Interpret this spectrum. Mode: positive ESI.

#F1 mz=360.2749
360.274 <77> [precursor] 358.260 <4> 301.200 <5> [C16H29O5+ loss of C3H9N] 284.189 <3> 283.191 <6> [C16H27O4+ loss of C3H11NO] 247.083 <3> 181.158 <7> [C12H21O+] 164.078 <3> 163.151 <9> [C12H19+] 163.076 <48> [C10H11O2+] 162.111 <3> 151.110 <3> 149.059 <3> 147.118 <3> 145.105 <4> 145.051 <18> [C6H9O4+] 144.102 <19> [C7H14NO2+] 139.111 <3> 125.093 <3> 111.081 <4> 107.086 <2> 105.034 <36> [C7H5O+] 103.038 <3> 97.102 <5> [C7H13+] 86.031 <5> 85.029 <100> [C4H5O2+] 83.085 <4> 69.072 <3>
Assignment: acylcarnitine; CAR 12:0;O; C19H37NO5; [M+H]+. Only the carbons, unsaturation and extra oxygens of the chain are known. Retention 297 s.

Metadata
Organism: Homo sapiens
Acquired on: maXis
Preparation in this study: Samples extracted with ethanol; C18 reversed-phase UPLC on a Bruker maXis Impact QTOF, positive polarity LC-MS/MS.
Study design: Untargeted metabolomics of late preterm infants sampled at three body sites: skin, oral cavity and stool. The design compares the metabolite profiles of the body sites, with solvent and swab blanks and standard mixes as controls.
Material: feces
Clinical group: healthy late preterm infant
Method: C18 RP-UPLC maXis Impact positive mode
Accession: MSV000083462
